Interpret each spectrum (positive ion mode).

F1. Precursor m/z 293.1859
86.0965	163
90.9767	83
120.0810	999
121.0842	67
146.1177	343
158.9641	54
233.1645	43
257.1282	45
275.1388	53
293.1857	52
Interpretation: C16H25N2O3+; most likely C16H24N2O3 as [M+H]+. No structure assigned. Class: Carboxylic acids and derivatives. Confidence 0.97. tR 185 s.
Fragment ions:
- m/z 86.0965 C5H12N+
- m/z 120.0810 C8H10N+
- m/z 146.1177 C7H16NO2+
- m/z 233.1645 C14H21N2O+ loss of C2H4O2
- m/z 293.1857 C16H25N2O3+ precursor
Chance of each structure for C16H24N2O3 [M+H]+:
- COC(=O)C(CC(C)C)NC(=O)C(N)Cc1ccccc1 46%
- COC(=O)C(Cc1ccccc1)NC(=O)C(N)CC(C)C 7%
- CCC(C)C(NC(=O)C(N)Cc1ccccc1)C(=O)OC (in silico) 3%
- none of these 44%

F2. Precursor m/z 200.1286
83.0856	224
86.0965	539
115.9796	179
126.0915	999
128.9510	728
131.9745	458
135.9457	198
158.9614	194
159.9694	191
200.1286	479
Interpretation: Composition C10H18NO3+; not identified further. Confidence 0.97. tR 186 s.
Fragment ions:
- m/z 83.0856 C6H11+
- m/z 86.0965 C5H12N+
- m/z 126.0915 C7H12NO+ loss of C3H6O2
- m/z 200.1286 C10H18NO3+ precursor

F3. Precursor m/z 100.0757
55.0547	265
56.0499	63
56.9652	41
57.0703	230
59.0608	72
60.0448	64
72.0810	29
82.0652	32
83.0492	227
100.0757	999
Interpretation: Composition C5H10NO+; not identified further. Confidence 1.00. tR 190 s.
Fragment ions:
- m/z 55.0547 C4H7+ loss of CH3NO
- m/z 56.0499 C3H6N+ loss of C2H4O
- m/z 57.0703 C4H9+ loss of HNCO
- m/z 60.0448 C2H6NO+ loss of C3H4
- m/z 72.0810 C4H10N+ loss of CO
- m/z 82.0652 C5H8N+ loss of H2O
- m/z 83.0492 C5H7O+ loss of NH3
- m/z 100.0757 C5H10NO+ precursor

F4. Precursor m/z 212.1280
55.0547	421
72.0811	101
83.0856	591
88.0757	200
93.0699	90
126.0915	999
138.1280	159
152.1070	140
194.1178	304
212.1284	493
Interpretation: Composition C11H18NO3+; not identified further. Confidence 1.00. tR 191 s.
Fragment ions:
- m/z 55.0547 C4H7+
- m/z 72.0811 C4H10N+
- m/z 83.0856 C6H11+
- m/z 88.0757 C4H10NO+
- m/z 93.0699 C7H9+
- m/z 126.0915 C7H12NO+ loss of C4H6O2
- m/z 138.1280 C9H16N+ loss of C2H2O3
- m/z 152.1070 C9H14NO+ loss of C2H4O2
- m/z 194.1178 C11H16NO2+ loss of H2O
- m/z 212.1284 C11H18NO3+ precursor

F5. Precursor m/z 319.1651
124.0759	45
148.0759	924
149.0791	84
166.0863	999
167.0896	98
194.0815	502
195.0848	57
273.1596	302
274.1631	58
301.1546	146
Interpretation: C17H23N2O4+; most likely C17H22N2O4 as [M+H]+. No structure assigned. Confidence 0.96. tR 193 s.
Fragment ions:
- m/z 124.0759 C7H10NO+
- m/z 148.0759 C9H10NO+
- m/z 166.0863 C9H12NO2+
- m/z 194.0815 C10H12NO3+
- m/z 273.1596 C16H21N2O2+ loss of CH2O2
- m/z 301.1546 C17H21N2O3+ loss of H2O

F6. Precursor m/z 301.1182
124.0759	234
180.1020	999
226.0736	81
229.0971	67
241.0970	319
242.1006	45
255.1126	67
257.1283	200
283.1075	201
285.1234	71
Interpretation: Composition C16H17N2O4+; not identified further. Confidence 1.00. tR 194 s.
Fragment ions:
- m/z 124.0759 C7H10NO+
- m/z 180.1020 C10H14NO2+
- m/z 229.0971 C13H13N2O2+ loss of C3H4O2
- m/z 241.0970 C14H13N2O2+ loss of C2H4O2
- m/z 255.1126 C15H15N2O2+ loss of CH2O2
- m/z 257.1283 C15H17N2O2+ loss of CO2
- m/z 283.1075 C16H15N2O3+ loss of H2O

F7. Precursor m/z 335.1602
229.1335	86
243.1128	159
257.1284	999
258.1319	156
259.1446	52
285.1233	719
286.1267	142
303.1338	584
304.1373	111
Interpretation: C17H23N2O5+; most likely C17H22N2O5 as [M+H]+. No structure assigned. Confidence 0.99. tR 195 s.
Fragment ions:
- m/z 229.1335 C14H17N2O+
- m/z 243.1128 C14H15N2O2+ loss of C3H8O3
- m/z 257.1284 C15H17N2O2+ loss of C2H6O3
- m/z 259.1446 C15H19N2O2+ loss of C2H4O3
- m/z 285.1233 C16H17N2O3+ loss of CH6O2
- m/z 303.1338 C16H19N2O4+ loss of CH4O

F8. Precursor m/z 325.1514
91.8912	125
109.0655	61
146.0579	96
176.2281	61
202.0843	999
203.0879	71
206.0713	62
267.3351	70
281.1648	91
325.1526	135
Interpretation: No confident match or formula. tR 196 s.

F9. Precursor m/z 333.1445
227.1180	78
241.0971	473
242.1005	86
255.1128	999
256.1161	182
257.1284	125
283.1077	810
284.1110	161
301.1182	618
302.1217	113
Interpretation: C17H21N2O5+; most likely C17H20N2O5 as [M+H]+. No structure assigned. Confidence 0.94. tR 198 s.
Fragment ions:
- m/z 227.1180 C14H15N2O+
- m/z 241.0971 C14H13N2O2+ loss of C3H8O3
- m/z 255.1128 C15H15N2O2+ loss of C2H6O3
- m/z 257.1284 C15H17N2O2+ loss of C2H4O3
- m/z 283.1077 C16H15N2O3+ loss of CH6O2
- m/z 301.1182 C16H17N2O4+ loss of CH4O

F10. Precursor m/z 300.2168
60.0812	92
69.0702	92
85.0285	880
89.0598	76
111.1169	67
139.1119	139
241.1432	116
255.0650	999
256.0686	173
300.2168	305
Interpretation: [M+H]+ of CAR 9:1, C16H29NO4 (rule-based lipid annotation). tR 201 s.
Fragment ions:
- m/z 60.0812 C3H10N+
- m/z 69.0702 C5H9+
- m/z 85.0285 C4H5O2+
- m/z 111.1169 C8H15+
- m/z 139.1119 C9H15O+
- m/z 241.1432 C13H21O4+ loss of C3H9N
- m/z 300.2168 C16H30NO4+ precursor

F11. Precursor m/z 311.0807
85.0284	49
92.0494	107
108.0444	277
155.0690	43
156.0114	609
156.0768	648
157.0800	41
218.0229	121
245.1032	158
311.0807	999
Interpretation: Neutral formula C12H14N4O4S ([M+H]+); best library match Sulfadimethoxine, SMILES COc1cc(NS(=O)(=O)c2ccc(N)cc2)nc(OC)n1. Ambiguous: Sulfadoxine (COc1ncnc(NS(=O)(=O)c2ccc(N)cc2)c1OC) fits too. tR 205 s.
Fragment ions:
- m/z 92.0494 C6H6N+
- m/z 108.0444 C6H6NO+
- m/z 156.0114 C6H6NO2S+
- m/z 156.0768 C6H10N3O2+
- m/z 218.0229 C6H8N3O4S+ loss of C6H7N
- m/z 245.1032 C12H13N4O2+ loss of H2O2S
- m/z 311.0807 C12H15N4O4S+ precursor

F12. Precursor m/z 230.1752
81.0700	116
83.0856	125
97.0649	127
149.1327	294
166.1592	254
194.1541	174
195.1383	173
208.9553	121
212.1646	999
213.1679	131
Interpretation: C12H24NO3+; most likely C12H23NO3 as [M+H]+. No structure assigned. Confidence 0.94. tR 213 s.
Fragment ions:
- m/z 81.0700 C6H9+
- m/z 83.0856 C6H11+
- m/z 97.0649 C6H9O+
- m/z 149.1327 C11H17+ loss of CH7NO3
- m/z 166.1592 C11H20N+ loss of CH2O2 + H2O
- m/z 194.1541 C12H20NO+ loss of 2 H2O
- m/z 195.1383 C12H19O2+ loss of H2O + NH3
- m/z 212.1646 C12H22NO2+ loss of H2O
Chance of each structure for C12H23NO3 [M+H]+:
- 12-amino-12-oxododecanoic acid, NC(=O)CCCCCCCCCCC(=O)O (in silico) 21%
- none of these 79%

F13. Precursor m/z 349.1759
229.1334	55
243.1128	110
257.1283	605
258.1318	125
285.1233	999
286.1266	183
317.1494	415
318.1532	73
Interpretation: C18H25N2O5+; most likely C18H24N2O5 as [M+H]+. No structure assigned. Confidence 0.94. tR 220 s.
Fragment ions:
- m/z 229.1334 C14H17N2O+
- m/z 243.1128 C14H15N2O2+
- m/z 257.1283 C15H17N2O2+ loss of C3H8O3
- m/z 285.1233 C16H17N2O3+ loss of C2H8O2
- m/z 317.1494 C17H21N2O4+ loss of CH4O

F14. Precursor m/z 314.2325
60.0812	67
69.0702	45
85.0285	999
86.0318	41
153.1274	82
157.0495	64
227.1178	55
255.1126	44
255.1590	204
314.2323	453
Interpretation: Level 3: CAR 10:1 | C17H31NO4 | [M+H]+. Double-bond position and branching are not determined. tR 223 s.
Fragment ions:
- m/z 60.0812 C3H10N+
- m/z 69.0702 C5H9+
- m/z 85.0285 C4H5O2+
- m/z 153.1274 C10H17O+
- m/z 157.0495 C7H9O4+
- m/z 255.1590 C14H23O4+ loss of C3H9N
- m/z 314.2323 C17H32NO4+ precursor

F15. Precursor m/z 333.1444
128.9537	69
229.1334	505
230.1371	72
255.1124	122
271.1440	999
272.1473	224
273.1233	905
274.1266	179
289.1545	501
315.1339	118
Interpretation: C17H21N2O5+; most likely C17H20N2O5 as [M+H]+. No structure assigned. Confidence 0.96. tR 223 s.
Fragment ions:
- m/z 229.1334 C14H17N2O+
- m/z 255.1124 C15H15N2O2+ loss of C2H6O3
- m/z 271.1440 C16H19N2O2+ loss of CH2O3
- m/z 273.1233 C15H17N2O3+ loss of C2H4O2
- m/z 289.1545 C16H21N2O3+ loss of CO2
- m/z 315.1339 C17H19N2O4+ loss of H2O
Chance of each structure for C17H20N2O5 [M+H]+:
- CCC1=C(C)C(=O)NC1=Cc1[nH]c(C(=O)O)c(CCC(=O)O)c1C 11%
- none of these 89%

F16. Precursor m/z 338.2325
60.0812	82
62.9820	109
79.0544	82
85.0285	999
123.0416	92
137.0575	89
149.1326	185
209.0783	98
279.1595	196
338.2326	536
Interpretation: CAR 12:3, C19H31NO4, [M+H]+; acylcarnitine by its class-specific fragments. tR 225 s.
Fragment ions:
- m/z 60.0812 C3H10N+
- m/z 79.0544 C6H7+
- m/z 85.0285 C4H5O2+
- m/z 149.1326 C11H17+
- m/z 279.1595 C16H23O4+ loss of C3H9N
- m/z 338.2326 C19H32NO4+ precursor

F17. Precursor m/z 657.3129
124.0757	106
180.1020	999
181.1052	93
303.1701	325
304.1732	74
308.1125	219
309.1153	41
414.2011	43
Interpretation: No confident match or formula. tR 227 s.

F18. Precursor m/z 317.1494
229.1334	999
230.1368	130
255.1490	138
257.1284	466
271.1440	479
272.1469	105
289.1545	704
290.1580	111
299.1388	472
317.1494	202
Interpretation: C17H21N2O4+; most likely C17H20N2O4 as [M+H]+. No structure assigned. Class: Tetrapyrroles and derivatives. Confidence 0.84. tR 229 s.
Fragment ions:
- m/z 229.1334 C14H17N2O+ loss of C3H4O3
- m/z 255.1490 C16H19N2O+ loss of CH2O3
- m/z 257.1284 C15H17N2O2+ loss of C2H4O2
- m/z 271.1440 C16H19N2O2+ loss of CH2O2
- m/z 289.1545 C16H21N2O3+ loss of CO
- m/z 299.1388 C17H19N2O3+ loss of H2O
- m/z 317.1494 C17H21N2O4+ precursor
Chance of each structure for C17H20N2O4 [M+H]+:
- CCC1=C(C)C(=O)NC1=Cc1[nH]c(C=O)c(CCC(=O)O)c1C (in silico) 11%
- CCC1=C(C)C(=Cc2[nH]c(C=O)c(CCC(=O)O)c2C)NC1=O (in silico) 5%
- none of these 84%

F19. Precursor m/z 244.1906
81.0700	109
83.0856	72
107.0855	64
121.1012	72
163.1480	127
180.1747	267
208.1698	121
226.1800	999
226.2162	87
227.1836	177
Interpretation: C13H26NO3+; most likely C13H25NO3 as [M+H]+. No structure assigned. Class: Fatty Acyls. Confidence 0.97. tR 230 s.
Fragment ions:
- m/z 81.0700 C6H9+
- m/z 83.0856 C6H11+
- m/z 107.0855 C8H11+
- m/z 121.1012 C9H13+
- m/z 163.1480 C12H19+ loss of CH7NO3
- m/z 180.1747 C12H22N+ loss of CH2O2 + H2O
- m/z 208.1698 C13H22NO+ loss of 2 H2O
- m/z 226.1800 C13H24NO2+ loss of H2O
Chance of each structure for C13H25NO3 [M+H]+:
- 13-amino-13-oxotridecanoic acid, NC(=O)CCCCCCCCCCCC(=O)O (in silico) 21%
- none of these 79%

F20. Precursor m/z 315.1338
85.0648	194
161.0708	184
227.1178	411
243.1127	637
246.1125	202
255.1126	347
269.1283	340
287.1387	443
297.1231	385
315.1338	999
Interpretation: C17H19N2O4+; most likely C17H18N2O4 as [M+H]+. No structure assigned. Confidence 0.85. tR 230 s.
Fragment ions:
- m/z 85.0648 C5H9O+
- m/z 161.0708 C9H9N2O+
- m/z 227.1178 C14H15N2O+ loss of C3H4O3
- m/z 243.1127 C14H15N2O2+ loss of C3H4O2
- m/z 246.1125 C14H16NO3+ loss of C3H3NO
- m/z 255.1126 C15H15N2O2+ loss of C2H4O2
- m/z 269.1283 C16H17N2O2+ loss of CH2O2
- m/z 287.1387 C16H19N2O3+ loss of CO
- m/z 297.1231 C17H17N2O3+ loss of H2O
- m/z 315.1338 C17H19N2O4+ precursor

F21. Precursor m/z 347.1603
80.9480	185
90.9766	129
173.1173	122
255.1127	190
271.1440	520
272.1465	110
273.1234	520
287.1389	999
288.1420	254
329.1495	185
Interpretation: Best ion formula, uncertain: C18H23N2O5+. Confidence 0.78. tR 238 s.
Fragment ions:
- m/z 173.1173 C9H17O3+
- m/z 255.1127 C15H15N2O2+ loss of C3H8O3
- m/z 271.1440 C16H19N2O2+ loss of C2H4O3
- m/z 273.1234 C15H17N2O3+ loss of C3H6O2
- m/z 287.1389 C16H19N2O3+ loss of C2H4O2
- m/z 329.1495 C18H21N2O4+ loss of H2O

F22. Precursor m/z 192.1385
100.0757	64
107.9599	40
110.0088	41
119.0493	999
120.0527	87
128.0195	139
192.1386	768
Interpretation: Composition C12H18NO+; not identified further. Class: Benzene and substituted derivatives. Confidence 1.00. tR 239 s.
Fragment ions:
- m/z 100.0757 C5H10NO+ loss of C7H8
- m/z 119.0493 C8H7O+ loss of C4H11N
- m/z 192.1386 C12H18NO+ precursor

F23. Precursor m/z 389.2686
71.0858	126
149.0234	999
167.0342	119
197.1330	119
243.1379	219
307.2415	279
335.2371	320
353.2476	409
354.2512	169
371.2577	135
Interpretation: Composition C24H37O4+; not identified further. Confidence 1.00. tR 242 s.
Fragment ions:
- m/z 71.0858 C5H11+
- m/z 149.0234 C8H5O3+
- m/z 167.0342 C8H7O4+
- m/z 197.1330 C15H17+
- m/z 243.1379 C16H19O2+
- m/z 307.2415 C23H31+ loss of CH6O4
- m/z 335.2371 C24H31O+ loss of 3 H2O
- m/z 353.2476 C24H33O2+ loss of 2 H2O
- m/z 371.2577 C24H35O3+ loss of H2O

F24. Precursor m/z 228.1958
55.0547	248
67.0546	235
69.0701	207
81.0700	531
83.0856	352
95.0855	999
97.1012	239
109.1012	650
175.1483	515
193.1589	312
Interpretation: Composition C13H26NO2+; not identified further. Class: Fatty Acyls. Confidence 1.00. tR 243 s.
Fragment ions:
- m/z 55.0547 C4H7+
- m/z 67.0546 C5H7+
- m/z 69.0701 C5H9+
- m/z 81.0700 C6H9+
- m/z 83.0856 C6H11+
- m/z 95.0855 C7H11+
- m/z 97.1012 C7H13+
- m/z 109.1012 C8H13+
- m/z 175.1483 C13H19+ loss of 2 H2O + NH3
- m/z 193.1589 C13H21O+ loss of H2O + NH3

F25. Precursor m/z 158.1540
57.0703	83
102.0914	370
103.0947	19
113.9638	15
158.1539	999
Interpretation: C9H20NO+; most likely C9H19NO as [M+H]+. No structure assigned. Confidence 0.97. tR 245 s.
Fragment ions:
- m/z 57.0703 C4H9+
- m/z 102.0914 C5H12NO+ loss of C4H8
- m/z 158.1539 C9H20NO+ precursor

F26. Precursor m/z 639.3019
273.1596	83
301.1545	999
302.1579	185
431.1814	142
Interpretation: Not annotated. tR 251 s.

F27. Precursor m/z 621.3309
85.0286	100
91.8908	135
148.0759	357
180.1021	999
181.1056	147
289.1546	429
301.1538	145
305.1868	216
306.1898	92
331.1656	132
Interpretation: Unassigned. tR 254 s.

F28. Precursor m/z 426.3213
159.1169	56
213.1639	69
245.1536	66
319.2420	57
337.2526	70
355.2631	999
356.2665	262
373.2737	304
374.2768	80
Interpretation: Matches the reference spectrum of cholic acid. Formula C24H40O5, ion [M+NH4]+, structure C1CC(O)CC2CC(O)C3C(CC(O)C4(C)C(C(C)CCC(=O)O)CCC34)C12C. Compound class: Lipids and lipid-like molecules / Steroids and steroid derivatives. tR 258 s.
Fragment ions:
- m/z 159.1169 C12H15+
- m/z 213.1639 C16H21+
- m/z 337.2526 C24H33O+ loss of H11NO4
- m/z 355.2631 C24H35O2+ loss of H9NO3
- m/z 373.2737 C24H37O3+ loss of 2 H2O + NH3

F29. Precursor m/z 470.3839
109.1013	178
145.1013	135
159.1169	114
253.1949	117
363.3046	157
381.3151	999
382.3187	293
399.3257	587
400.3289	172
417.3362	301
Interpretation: C27H52NO5+; most likely C27H48O5 as [M+NH4]+. No structure assigned. Class: Steroids and steroid derivatives. Confidence 0.99. tR 262 s.
Fragment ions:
- m/z 109.1013 C8H13+
- m/z 145.1013 C11H13+
- m/z 159.1169 C12H15+
- m/z 253.1949 C19H25+
- m/z 381.3151 C27H41O+ loss of H11NO4
- m/z 399.3257 C27H43O2+ loss of H9NO3
- m/z 417.3362 C27H45O3+ loss of 2 H2O + NH3
Chance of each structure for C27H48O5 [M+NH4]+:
- 5beta-Bufol, CC(CCCC(C)(O)CO)C1CCC2C3C(O)CC4CC(O)CCC4(C)C3CC(O)C12C 14%
- 5b-Cholestane-3a,7a,12a,24,25-pentol, CC(CCC(O)C(C)(C)O)C1CCC2C3C(O)CC4CC(O)CCC4(C)C3CC(O)C12C 8%
- 5b-Cholestane-3a,7a,12a,23R,25-pentol, CC(CC(O)CC(C)(C)O)C1CCC2C3C(O)CC4CC(O)CCC4(C)C3CC(O)C12C 5%
- 5beta-cholestane-3alpha,7alpha,12alpha,24,26-pentol, CC(CO)C(O)CCC(C)C1CCC2C3C(O)CC4CC(O)CCC4(C)C3CC(O)C12C 4%
- none of these 69%

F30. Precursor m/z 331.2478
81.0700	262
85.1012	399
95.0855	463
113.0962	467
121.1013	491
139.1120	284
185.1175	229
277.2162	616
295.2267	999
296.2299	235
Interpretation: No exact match. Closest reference: FA 18:1;O2 ([M+H]+ 315.2530), shifted by +15.9949 (+O). Formula C18H34O5, [M+H]+. The link is tentative. tR 267 s.
Fragment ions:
- m/z 81.0700 C6H9+
- m/z 85.1012 C6H13+
- m/z 95.0855 C7H11+
- m/z 113.0962 C7H13O+
- m/z 121.1013 C9H13+
- m/z 139.1120 C9H15O+
- m/z 277.2162 C18H29O2+ loss of 3 H2O
- m/z 295.2267 C18H31O3+ loss of 2 H2O

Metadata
Organism or sample type: Homo sapiens
Mass spectrometer: Q Exactive
Preparation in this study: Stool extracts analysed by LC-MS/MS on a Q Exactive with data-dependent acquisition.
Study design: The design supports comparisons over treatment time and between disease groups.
Material: feces
Time: week 4
Clinical group: inflammatory bowel disease
Project: Untargeted Metabolomics Samples UCSD
Keywords: untargeted metabolomics, LCMS
